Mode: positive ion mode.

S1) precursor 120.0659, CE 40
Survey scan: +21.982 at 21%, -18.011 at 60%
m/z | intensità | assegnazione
56.0498 | 620 | C3H6N+
70.8973 | 203 | 
74.0604 | 999 | C3H8NO+
78.9307 | 253 | 
102.0552 | 428 | C4H8NO2+
102.0916 | 306 | 
120.0654 | 272 | precursor
Call: Likely formula C4H9NO3 ([M+H]+, ion C4H10NO3+). Likely class: Carboxylic acids and derivatives. Estimated probability 0.97. Elutes at 9.5 min.
Possible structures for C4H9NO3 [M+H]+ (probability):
  threonine, CC(O)C(N)C(=O)O: 16%
  none of these: 84%

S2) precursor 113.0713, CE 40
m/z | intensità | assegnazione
68.1022 | 59 | 
70.0654 | 999 | C4H8N+
71.0613 | 54 | C3H7N2+
77.9736 | 64 | 
86.0603 | 90 | C4H8NO+
96.0811 | 316 | 
113.0714 | 387 | precursor
Call: Likely formula C5H8N2O ([M+H]+, ion C5H9N2O+). Estimated probability 0.94. Elutes at 9.5 min.

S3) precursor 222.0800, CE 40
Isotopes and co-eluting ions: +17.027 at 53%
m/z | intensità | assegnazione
58.0654 | 193 | C3H8N+
85.0286 | 526 | C4H5O2+
91.0544 | 93 | C7H7+
95.0607 | 118 | 
107.0492 | 93 | C7H7O+
118.0415 | 106 | C8H6O+•
119.0496 | 280 | C8H7O+
127.0394 | 135 | C6H7O3+
135.0443 | 188 | C8H7O2+
145.0500 | 999 | C6H9O4+
163.0395 | 201 | 
178.1235 | 206 | 
198.9443 | 134 | 
205.0537 | 378 | C8H13O4S+
Call: Formula only (level 4): C8H15NO4S, [M+H]+. Elutes at 9.4 min.

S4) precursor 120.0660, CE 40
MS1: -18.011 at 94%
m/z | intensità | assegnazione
56.0499 | 648 | C3H6N+
74.0604 | 999 | C3H8NO+
102.0550 | 279 | C4H8NO2+
Call: Likely formula C4H9NO3 ([M+H]+, ion C4H10NO3+). Likely class: Carboxylic acids and derivatives. Estimated probability 1.00. Elutes at 9.3 min.
Possible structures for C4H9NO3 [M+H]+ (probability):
  threonine, CC(O)C(N)C(=O)O: 16%
  none of these: 84%

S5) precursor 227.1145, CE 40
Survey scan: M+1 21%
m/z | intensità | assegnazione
95.0607 | 74 | C5H7N2+
110.0716 | 999 | C5H8N3+ histidine immonium
122.0718 | 150 | C6H8N3+
152.0824 | 50 | C7H10N3O+
156.0771 | 415 | C6H10N3O2+
164.0822 | 121 | C8H10N3O+
180.0769 | 64 | C8H10N3O2+
181.1090 | 84 | C8H13N4O+
210.0880 | 280 | C9H12N3O3+
227.1151 | 234 | precursor
Call: Level 2: Carnosine | C9H14N4O3 | [M+H]+ | NCCC(=O)NC(Cc1cnc[nH]1)C(=O)O. Elutes at 9.3 min.

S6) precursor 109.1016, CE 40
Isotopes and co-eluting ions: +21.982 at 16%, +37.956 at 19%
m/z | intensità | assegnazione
50.9813 | 65 | 
67.0545 | 803 | C5H7+
81.0702 | 399 | C6H9+
109.1015 | 999 | precursor
Call: Ion formula C8H13+; adduct and structure open. Estimated probability 0.96. Elutes at 9.3 min.

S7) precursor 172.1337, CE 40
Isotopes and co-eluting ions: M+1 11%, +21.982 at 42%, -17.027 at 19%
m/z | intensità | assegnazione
55.0547 | 66 | C4H7+
67.0546 | 685 | C5H7+
81.0702 | 87 | C6H9+
83.0858 | 79 | C6H11+
84.0449 | 86 | 
85.0480 | 111 | 
95.0860 | 88 | C7H11+
109.1016 | 999 | C8H13+
119.0861 | 75 | C9H11+
126.1113 | 379 | 
130.0503 | 63 | 
131.0543 | 139 | 
137.0967 | 66 | C9H13O+
155.1073 | 204 | C9H15O2+
Call: Ion formula C9H18NO2+; adduct and structure open. Estimated probability 1.00. Elutes at 9.3 min.

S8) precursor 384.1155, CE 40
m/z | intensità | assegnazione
136.0625 | 130 | C5H6N5+ protonated adenine
148.0620 | 46 | C6H6N5+
162.0780 | 355 | C7H8N5+
188.0572 | 103 | C8H6N5O+
192.0524 | 152 | C7H6N5O2+
206.0679 | 69 | C8H8N5O2+
234.0631 | 121 | C9H8N5O3+
252.0734 | 999 | C9H10N5O4+
384.1160 | 445 | precursor
Call: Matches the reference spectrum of S-N6-succinyladenosine. Formula C14H17N5O8, ion [M+H]+, structure O=C(O)CC(Nc1ncnc2c1ncn2C1OC(CO)C(O)C1O)C(=O)O. Compound class: Nucleosides, nucleotides, and analogues / Purine nucleosides. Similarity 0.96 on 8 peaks. Elutes at 9.6 min.

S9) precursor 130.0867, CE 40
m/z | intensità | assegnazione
84.0447 | 999 | C4H6NO+
85.0288 | 52 | C4H5O2+
Call: Likely formula C6H11NO2 ([M+H]+, ion C6H12NO2+). Likely class: Carboxylic acids and derivatives. Estimated probability 0.90. Elutes at 9.3 min.
Possible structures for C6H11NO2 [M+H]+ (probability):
  Pipecolic acid, O=C(O)C1CCCCN1: 39%
  none of these: 61%

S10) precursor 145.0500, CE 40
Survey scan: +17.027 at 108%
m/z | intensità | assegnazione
57.0339 | 205 | C3H5O+
79.9795 | 189 | 
85.0285 | 999 | C4H5O2+
121.9666 | 303 | 
Call: Ion formula C6H9O4+; adduct and structure open. Estimated probability 0.99. Elutes at 9.6 min.

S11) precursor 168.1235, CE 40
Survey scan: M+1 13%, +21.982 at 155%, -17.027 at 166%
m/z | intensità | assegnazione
71.0857 | 61 | C5H11+
84.0446 | 153 | 
89.0600 | 999 | C4H9O2+
94.0654 | 301 | 
95.0605 | 58 | 
98.0602 | 215 | 
122.0605 | 271 | 
123.0117 | 229 | 
126.0223 | 233 | 
133.0862 | 103 | C6H13O3+
140.0711 | 120 | 
150.0556 | 137 | 
151.0175 | 67 | 
151.0970 | 471 | C6H15O4+
Call: Ion formula C6H18NO4+; adduct and structure open. Likely class: Organooxygen compounds. Estimated probability 1.00. Elutes at 9.6 min.

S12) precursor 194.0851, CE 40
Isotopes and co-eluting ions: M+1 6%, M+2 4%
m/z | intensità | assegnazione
71.0732 | 41 | 
72.0809 | 349 | C4H10N+
73.0843 | 280 | 
89.0600 | 999 | C4H9O2+
107.0704 | 61 | C4H11O3+
123.0115 | 130 | C3H7O3S+
124.0154 | 97 | 
133.0864 | 278 | C6H13O3+
136.0482 | 65 | 
149.0240 | 72 | 
151.0977 | 42 | 
Call: Ion formula C7H16NO3S+; adduct and structure open. Estimated probability 0.90. Elutes at 9.4 min.

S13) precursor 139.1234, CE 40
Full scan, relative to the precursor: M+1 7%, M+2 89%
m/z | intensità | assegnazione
70.0653 | 34 | C4H8N+
98.0967 | 78 | C6H12N+
110.0840 | 15 | 
111.0920 | 97 | C6H11N2+
139.1234 | 999 | precursor
Call: Ion formula C8H15N2+; adduct and structure open. Estimated probability 1.00. Elutes at 9.3 min.

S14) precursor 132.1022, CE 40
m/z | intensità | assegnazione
84.0448 | 43 | C4H6NO+
90.0552 | 999 | C3H8NO2+
Call: Likely formula C6H13NO2 ([M+H]+, ion C6H14NO2+). Likely class: Carboxylic acids and derivatives. Estimated probability 0.97. Elutes at 9.4 min.
Possible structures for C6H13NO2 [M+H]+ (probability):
  2-(propan-2-ylamino)propanoic acid, CC(C)NC(C)C(=O)O: 5%
  Leucine, CC(C)CC(N)C(=O)O: 5%
  none of these: 90%

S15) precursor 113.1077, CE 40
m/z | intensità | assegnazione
69.0702 | 138 | C5H9+
70.0654 | 722 | C4H8N+
79.0543 | 148 | 
95.0609 | 156 | 
96.0811 | 999 | C6H10N+
113.1076 | 822 | precursor
Call: Ion formula C6H13N2+; adduct and structure open. Estimated probability 1.00. Elutes at 9.3 min.

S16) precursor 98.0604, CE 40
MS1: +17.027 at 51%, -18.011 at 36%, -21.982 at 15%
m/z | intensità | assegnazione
55.0182 | 735 | C3H3O+
55.0547 | 127 | C4H7+
70.0288 | 108 | C3H4NO+
70.0654 | 401 | C4H8N+
81.0449 | 232 | 
94.9462 | 105 | 
98.0604 | 999 | precursor
Call: Ion formula C5H8NO+; adduct and structure open. Estimated probability 0.99. Elutes at 9.5 min.

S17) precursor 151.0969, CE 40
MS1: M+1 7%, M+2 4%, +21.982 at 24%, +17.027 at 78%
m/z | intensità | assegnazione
81.0698 | 40 | 
89.0600 | 999 | C4H9O2+
91.0543 | 59 | 
93.0699 | 84 | 
95.0858 | 58 | 
123.0339 | 48 | 
133.1018 | 55 | 
Call: Likely formula C6H14O4 ([M+H]+, ion C6H15O4+). Likely class: Organooxygen compounds. Estimated probability 0.98. Elutes at 9.5 min.
Possible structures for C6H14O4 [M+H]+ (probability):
  Triethylene glycol, OCCOCCOCCO: 51%
  none of these: 49%

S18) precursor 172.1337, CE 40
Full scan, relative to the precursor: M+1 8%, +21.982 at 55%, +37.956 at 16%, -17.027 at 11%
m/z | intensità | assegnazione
55.0547 | 79 | C4H7+
67.0545 | 632 | C5H7+
69.0701 | 52 | C5H9+
81.0450 | 51 | 
81.0702 | 144 | C6H9+
83.0858 | 83 | C6H11+
95.0855 | 81 | C7H11+
98.9845 | 408 | 
109.1016 | 999 | C8H13+
119.0857 | 63 | C9H11+
126.0665 | 75 | 
126.0915 | 59 | 
126.1115 | 342 | 
155.1069 | 202 | C9H15O2+
Call: Ion formula C9H18NO2+; adduct and structure open. Estimated probability 1.00. Elutes at 9.5 min.

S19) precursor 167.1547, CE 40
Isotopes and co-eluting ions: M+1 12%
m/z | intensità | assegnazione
89.0598 | 21 | 
91.0544 | 10 | C7H7+
98.0966 | 12 | C6H12N+
107.0860 | 25 | C8H11+
111.0921 | 10 | C6H11N2+
121.1018 | 9 | C9H13+
122.0967 | 24 | C8H12N+
126.1279 | 24 | C8H16N+
138.1154 | 16 | 
139.1231 | 50 | C8H15N2+
149.0238 | 23 | 
149.0718 | 10 | 
149.0966 | 11 | 
167.1548 | 999 | precursor
Call: Ion formula C10H19N2+; adduct and structure open. Estimated probability 0.97. Elutes at 9.3 min.

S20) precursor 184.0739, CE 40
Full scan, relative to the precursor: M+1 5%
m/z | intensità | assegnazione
60.0811 | 90 | C3H10N+
71.0731 | 27 | 
86.0967 | 494 | C5H12N+
98.9845 | 60 | H4O4P+
104.1070 | 30 | C5H14NO+
125.0002 | 452 | C2H6O4P+
184.0739 | 999 | precursor
Call: Ion formula C5H15NO4P+; adduct and structure open. Estimated probability 1.00. Elutes at 9.5 min.

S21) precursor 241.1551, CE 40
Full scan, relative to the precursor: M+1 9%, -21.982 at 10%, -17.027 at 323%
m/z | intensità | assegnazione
71.0494 | 53 | C4H7O+
125.1076 | 745 | C7H13N2+
126.0917 | 141 | C7H12NO+
171.1132 | 999 | C8H15N2O2+
172.0970 | 43 | C8H14NO3+
195.1399 | 65 | 
241.1553 | 883 | precursor
Call: Ion formula C12H21N2O3+; adduct and structure open. Likely class: Carboxylic acids and derivatives. Estimated probability 0.91. Elutes at 9.4 min.

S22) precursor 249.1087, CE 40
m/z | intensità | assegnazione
56.0499 | 125 | C3H6N+
74.0602 | 999 | C3H8NO+
84.0446 | 495 | C4H6NO+
102.0555 | 244 | C4H8NO2+
118.0779 | 128 | 
120.0658 | 171 | C4H10NO3+
130.0507 | 280 | C5H8NO3+
148.0609 | 555 | C5H10NO4+
150.0679 | 141 | 
161.0963 | 782 | 
176.1206 | 113 | 
203.0491 | 159 | 
231.0981 | 328 | C9H15N2O5+
249.1094 | 479 | precursor
Call: Likely formula C9H16N2O6 ([M+H]+, ion C9H17N2O6+). Estimated probability 0.93. Elutes at 9.4 min.
Possible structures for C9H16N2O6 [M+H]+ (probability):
  Thr-Glu, CC(O)C(N)C(=O)NC(CCC(=O)O)C(=O)O: 53%
  none of these: 47%

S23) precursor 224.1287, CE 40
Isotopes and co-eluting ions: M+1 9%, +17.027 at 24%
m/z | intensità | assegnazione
58.0655 | 77 | C3H8N+
60.0811 | 47 | C3H10N+
77.0386 | 28 | C6H5+
79.0545 | 145 | C6H7+
91.0545 | 113 | C7H7+
93.0702 | 518 | C7H9+
95.0491 | 23 | C6H7O+
103.0544 | 24 | C8H7+
119.0496 | 55 | C8H7O+
121.0652 | 186 | C8H9O+
150.0273 | 26 | 
165.0551 | 325 | C9H9O3+
224.1287 | 999 | precursor
Call: Ion formula C12H18NO3+; adduct and structure open. Estimated probability 1.00. Elutes at 9.5 min.
Possible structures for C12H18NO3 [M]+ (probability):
  tyrosine betaine, C[N+](C)(C)C(Cc1ccc(O)cc1)C(=O)O: 10%
  C[N+](C)(C)CC(OC(=O)O)c1ccccc1 (in silico): 5%
  none of these: 85%

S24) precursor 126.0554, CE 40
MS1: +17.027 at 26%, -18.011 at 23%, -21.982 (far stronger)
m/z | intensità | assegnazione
55.0182 | 48 | C3H3O+
74.9562 | 33 | 
80.0498 | 57 | C5H6N+
98.0605 | 101 | C5H8NO+
108.0121 | 50 | 
108.0448 | 300 | C6H6NO+
126.0555 | 999 | precursor
Call: Ion formula C6H8NO2+; adduct and structure open. May be an in-source fragment. Estimated probability 1.00. Elutes at 9.5 min.

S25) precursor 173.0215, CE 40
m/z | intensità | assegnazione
55.0546 | 66 | 
83.0493 | 97 | 
98.9845 | 999 | H4O4P+
101.0600 | 90 | 
103.9646 | 41 | 
110.1050 | 41 | 
111.0445 | 176 | 
149.9700 | 46 | 
155.0708 | 124 | 
Call: Likely formula C3H9O6P ([M+H]+, ion C3H10O6P+). Estimated probability 0.93. Elutes at 9.5 min.
Possible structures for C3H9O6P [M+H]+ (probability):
  Glycerol 3-phosphate, O=P(O)(O)OCC(O)CO: 17%
  Glycerol 2-phosphate, O=P(O)(O)OC(CO)CO: 8%
  1,1-dihydroxypropan-2-yl dihydrogen phosphate, CC(OP(=O)(O)O)C(O)O: 4%
  1,2-dihydroxypropyl dihydrogen phosphate, CC(O)C(O)OP(=O)(O)O: 4%
  none of these: 67%

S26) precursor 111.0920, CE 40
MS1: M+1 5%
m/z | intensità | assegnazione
55.0545 | 14 | C4H7+
69.0702 | 11 | C5H9+
70.0403 | 21 | 
70.0654 | 198 | C4H8N+
81.0114 | 8 | 
82.0528 | 21 | 
83.0606 | 36 | C4H7N2+
111.0920 | 999 | precursor
Call: Ion formula C6H11N2+; adduct and structure open. Estimated probability 1.00. Elutes at 9.5 min.

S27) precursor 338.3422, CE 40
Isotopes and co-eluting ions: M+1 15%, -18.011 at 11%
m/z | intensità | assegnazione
55.0546 | 153 | C4H7+
57.0703 | 219 | C4H9+
69.0702 | 234 | C5H9+
71.0859 | 135 | C5H11+
81.0702 | 127 | C6H9+
83.0856 | 331 | C6H11+
93.0705 | 88 | C7H9+
95.0858 | 150 | C7H11+
97.1015 | 193 | C7H13+
135.1173 | 130 | C10H15+
149.1339 | 87 | 
303.3075 | 151 | 
321.3162 | 217 | C22H41O+
338.3425 | 999 | precursor
Call: C22H43NO, seen as [M+H]+: FA 22:1 amide. (fatty acid amide). Elutes at 9.5 min.

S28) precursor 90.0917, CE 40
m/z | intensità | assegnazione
70.0655 | 85 | 
72.0811 | 999 | C4H10N+
90.0915 | 670 | precursor
Call: Ion formula C4H12NO+; adduct and structure open. May be an in-source fragment. Estimated probability 1.00. Elutes at 9.4 min.

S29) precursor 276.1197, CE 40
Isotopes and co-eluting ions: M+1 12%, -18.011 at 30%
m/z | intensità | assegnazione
57.0703 | 73 | C4H9+
84.0447 | 948 | C4H6NO+
101.0713 | 96 | C4H9N2O+
102.0555 | 52 | C4H8NO2+
130.0503 | 999 | C5H8NO3+
147.0769 | 757 | C5H11N2O3+
168.0661 | 53 | C8H10NO3+
213.0865 | 40 | 
233.1906 | 64 | 
234.1858 | 425 | 
276.1200 | 198 | precursor
Call: Ion formula C10H18N3O6+; adduct and structure open. Likely class: Carboxylic acids and derivatives. Estimated probability 1.00. Elutes at 9.5 min.

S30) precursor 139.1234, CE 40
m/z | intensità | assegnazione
70.0653 | 28 | C4H8N+
77.0275 | 45 | 
84.0811 | 16 | C5H10N+
92.0464 | 29 | 
98.0968 | 70 | C6H12N+
111.0918 | 109 | C6H11N2+
122.0975 | 14 | C8H12N+
139.1234 | 999 | precursor
Call: Ion formula C8H15N2+; adduct and structure open. Estimated probability 1.00. Elutes at 9.5 min.

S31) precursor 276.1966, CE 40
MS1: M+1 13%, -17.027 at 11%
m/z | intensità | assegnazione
57.0704 | 174 | C4H9+
84.0446 | 355 | C4H6NO+
130.0502 | 402 | 
147.0769 | 320 | 
161.0969 | 66 | C11H13O+
168.0666 | 46 | 
177.1286 | 69 | C12H17O+
178.1236 | 91 | C11H16NO+
217.1602 | 42 | C15H21O+
220.1342 | 49 | C13H18NO2+
233.1902 | 132 | C16H25O+
234.1858 | 999 | C15H24NO+
276.1960 | 290 | precursor
Call: Ion formula C17H26NO2+; adduct and structure open. Estimated probability 0.93. Elutes at 9.4 min.

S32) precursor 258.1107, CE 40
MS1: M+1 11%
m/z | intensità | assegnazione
60.0813 | 53 | C3H10N+
86.0967 | 165 | C5H12N+
104.1073 | 999 | C5H14NO+
125.0001 | 236 | C2H6O4P+
184.0744 | 121 | C5H15NO4P+
258.1106 | 373 | precursor
Call: Level 2: Glycero-3-phosphocholine | C8H20NO6P | [M+H]+ | C[N+](C)(C)CCOP(=O)([O-])OCC(O)CO. Belongs to Lipids and lipid-like molecules > Glycerophospholipids. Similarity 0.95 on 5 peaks. Elutes at 9.3 min.

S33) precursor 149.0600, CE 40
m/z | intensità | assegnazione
65.0389 | 413 | C5H5+
93.0337 | 234 | C6H5O+
105.0337 | 74 | C7H5O+
111.0444 | 86 | C6H7O2+
121.0286 | 999 | C7H5O2+
121.0396 | 312 | 
149.0602 | 94 | precursor
Call: Ion formula C9H9O2+; adduct and structure open. Estimated probability 1.00. Elutes at 9.4 min.
Possible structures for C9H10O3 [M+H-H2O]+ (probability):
  Ethyl salicylate, CCOC(=O)c1ccccc1O: 20%
  2-Ethoxybenzoic acid, CCOc1ccccc1C(=O)O: 3%
  none of these: 77%

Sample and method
Acquired on: Thermo Q Exactive HF-X Orbitrap
Run details: method: positive ion data-dependent MS/MS; run type: pooled QC; chromatography: HILIC; SeQuant ZIC- pHILIC (150 x 2.1mm,5um); material: Blood (serum)
Title: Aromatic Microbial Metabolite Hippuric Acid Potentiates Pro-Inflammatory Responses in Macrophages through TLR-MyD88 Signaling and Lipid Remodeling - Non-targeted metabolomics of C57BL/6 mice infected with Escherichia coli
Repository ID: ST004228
